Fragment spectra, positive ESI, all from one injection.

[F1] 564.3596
87.0442	10	C4H7O2+
89.0599	100	C4H9O2+ from *CCOCCO
107.0706	3
131.0705	5	C6H11O3+
133.0861	70	C6H13O3+ from *CCOCCOCCO
175.0970	3	C8H15O4+
177.1123	21	C8H17O4+ from *CCOCCOCCOCCO
221.1385	3	C10H21O5+ from *CCOCCOCCOCCOCCO
447.3486	3
547.3331	8	C24H51O13+ (NH3 lost)
-> Neutral formula C24H50O13 ([M+NH4]+); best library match dodecaethylene glycol, SMILES OCCOCCOCCOCCOCCOCCOCCOCCOCCOCCOCCOCCO. (Organic oxygen compounds > Organooxygen compounds). RT = 4.4 min

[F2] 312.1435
95.0856	16	C7H11+
161.0963	21	C11H13O+
175.1120	11	C12H15O+
193.1225	19	C12H17O2+
202.1228	12	C13H16NO+
220.1335	18	C13H18NO2+ (C2H4O4 lost)
248.1281	26	C14H18NO3+ (CH2O2 + H2O lost)
266.1387	88	C14H20NO4+ (CH2O2 lost)
294.1332	12	C15H20NO5+ (H2O lost)
312.1437	100	C15H22NO6+ (precursor)
-> 3-Pyrrolidineacetic acid, 2-carboxy-4-[(1Z,3E,5R)-5-carboxy-1-methyl-1,3-hexadien-1-yl]-, (2S,3S,4S)-, C15H21NO6, [M+H]+, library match (level 2). SMILES C1NC(C(=O)O)C(CC(=O)O)C1C(C)=CC=CC(C)C(=O)O. Compound class: Carboxylic acids and derivatives. RT = 3.4 min

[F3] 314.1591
75.0444	14	C3H7O2+
84.0446	24	C4H6NO+
93.0700	69	C7H9+
102.0551	19	C4H8NO2+
111.0805	9	C7H11O+
121.1013	48	C9H13+
130.0501	39	C5H8NO3+
148.0606	100	C5H10NO4+ from *NC(CCC(=O)O)C(=O)O
250.1089	6
296.1130	12
-> C15H23NO6, [M+H]+, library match (level 2). SMILES CC(=CCNC(CCC(=O)O)C(=O)O)CCC=C(C)C(=O)O. RT = 3.7 min

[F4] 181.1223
93.0700	3	C7H9+ (C4H8O2 lost)
95.0857	6	C7H11+ (C4H6O2 lost)
107.0856	10	C8H11+ (C3H6O2 lost)
121.1013	7	C9H13+ (C2H4O2 lost)
123.0804	2	C8H11O+ (C3H6O lost)
135.1170	22	C10H15+ (CH2O2 lost)
139.0755	4	C8H11O2+ (C3H6 lost)
145.1013	5
163.1120	17	C11H15O+ (H2O lost)
181.1225	100	C11H17O2+ (precursor)
-> Putatively Dihydroactinidiolide (C11H16O2, [M+H]+): CC1(C)CCCC2(C)OC(=O)C=C12. Class: Organoheterocyclic compounds / Benzofurans. RT = 7.8 min

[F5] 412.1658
91.0543	4	C7H7+ benzyl/tropylium
107.0492	38	C7H7O+ hydroxybenzyl
173.0710	2
200.0820	13	C11H10N3O+
261.1023	7	C17H13N2O+ from *c1ncc(-c2ccc(O)cc2)nc1Cc1ccccc1
278.1287	76	C17H16N3O+
288.1131	9	C18H14N3O+
371.1836	1
394.1559	3	C25H20N3O2+ (H2O lost)
412.1661	100	C25H22N3O3+ (precursor)
-> C25H21N3O3, seen as [M+H]+. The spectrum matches Coelenteramide, n1c(-c2ccc(O)cc2)cnc(N=C(O)Cc2ccc(O)cc2)c1Cc1ccccc1 (MSI level 2). Class: Benzene and substituted derivatives. RT = 7.9 min

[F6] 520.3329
87.0441	10	C4H7O2+
89.0598	100	C4H9O2+ from *CCOCCO
107.0704	2
131.0708	4	C6H11O3+
133.0861	76	C6H13O3+ from *CCOCCOCCO
177.1124	24	C8H17O4+ from *CCOCCOCCOCCO
221.1395	2	C10H21O5+ from *CCOCCOCCOCCOCCO
283.1760	3
502.1861	2
503.3047	15
-> Putatively undecaethylene glycol (C22H46O12, [M+NH4]+): OCCOCCOCCOCCOCCOCCOCCOCCOCCOCCOCCO. Compound class: Organic oxygen compounds / Organooxygen compounds. RT = 4.2 min

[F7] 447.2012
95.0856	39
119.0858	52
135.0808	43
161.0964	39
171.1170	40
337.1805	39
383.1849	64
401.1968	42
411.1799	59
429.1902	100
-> Not annotated. RT = 6.6 min

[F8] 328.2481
81.0701	5
95.0858	4
99.0804	5
123.0809	4	C8H11O+
140.1071	26	C8H14NO+
141.0909	5
158.1178	100	C8H16NO2+
176.1283	43	C8H18NO3+
310.2370	15	C18H32NO3+ (H2O lost)
328.2484	34	C18H34NO4+ (precursor)
-> C18H33NO4, [M+H]+: CC(C)CC1NC(=O)CCCCCCCC(C)OC(=O)CC1O or an isomer (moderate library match). RT = 8.9 min

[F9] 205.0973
118.0653	8	C8H8N+ (C3H5NO2 lost)
130.0653	3	C9H8N+ (C2H5NO2 lost)
132.0810	4	C9H10N+ (C2H3NO2 lost)
142.0656	1	C10H8N+ (CH5NO2 lost)
144.0810	12	C10H10N+ (CH3NO2 lost)
146.0603	74	C9H8NO+ (C2H5NO lost)
159.0920	9	C10H11N2+ (CH2O2 lost)
170.0605	4	C11H8NO+ (H2O + NH3 lost)
188.0709	100	C11H10NO2+ (NH3 lost)
205.0981	13	C11H13N2O2+ (precursor)
-> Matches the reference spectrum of Tryptophan. Formula C11H12N2O2, ion [M+H]+, structure NC(Cc1c[nH]c2ccccc12)C(=O)O. Alternative with the same formula: O=C(O)CNCc1c[nH]c2ccccc12. Belongs to Indoles and derivatives. RT = 2.5 min

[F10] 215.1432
95.0493	8
119.0857	12	C9H11+ (C6H8O lost)
145.1012	17
157.1015	9
159.0809	15	C11H11O+ (C4H8 lost)
173.0966	10	C12H13O+ (C3H6 lost)
182.1084	9	C14H14+•
187.1482	8	C14H19+ (CO lost)
197.1321	24	C15H17+ (H2O lost)
215.1434	100	C15H19O+ (precursor)
-> Neutral formula C15H20O2 ([M+H-H2O]+); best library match 8a-methyl-3,5-dimethylidene-dodecahydronaphtho[2,3-b]furan-2-one, SMILES C=C1C(=O)OC2CC3(C)CCCC(=C)C3CC12. Belongs to Lipids and lipid-like molecules > Prenol lipids. RT = 8.3 min

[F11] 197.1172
93.0700	9	C7H9+
105.0700	5	C8H9+ (C3H8O3 lost)
107.0856	33	C8H11+ (C3H6O3 lost)
133.1013	31	C10H13+ (CH2O2 + H2O lost)
135.1169	52	C10H15+ (CH2O3 lost)
137.0962	5	C9H13O+ (C2H4O2 lost)
151.1119	5	C10H15O+ (CH2O2 lost)
161.0963	27	C11H13O+ (2 H2O lost)
179.1068	100	C11H15O2+ (H2O lost)
197.1174	96	C11H17O3+ (precursor)
-> Putatively Loliolide (C11H16O3, [M+H]+): CC1(C)CC(O)CC2(C)OC(=O)C=C12. (Organoheterocyclic compounds > Benzofurans). RT = 4.9 min

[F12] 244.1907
81.0700	8	C6H9+
83.0858	7	C6H11+
95.0856	7	C7H11+
107.0855	4	C8H11+
163.1484	14	C12H19+ (CH7NO3 lost)
173.1332	5	C13H17+ (H9NO3 lost)
180.1749	26	C12H22N+ (CH2O2 + H2O lost)
181.1589	6	C12H21O+ (CH5NO2 lost)
198.1853	7	C12H24NO+ (CH2O2 lost)
226.1805	100	C13H24NO2+ (H2O lost)
-> [M+H]+, C13H25NO3, CCCCCCCCCCC(=O)NCC(=O)O, N-Undecanoylglycine [level 2] Branching and double-bond position are not determined by this spectrum. (Organic acids and derivatives / Carboxylic acids and derivatives). RT = 7.3 min

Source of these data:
Source given for the study: environmental samples
Acquired on: Q Exactive
Run details: extract: PPL solid-phase extraction, methanol elution; method: C18 reverse phase, positive ESI, Q Exactive; material: seawater dissolved organic matter
Project: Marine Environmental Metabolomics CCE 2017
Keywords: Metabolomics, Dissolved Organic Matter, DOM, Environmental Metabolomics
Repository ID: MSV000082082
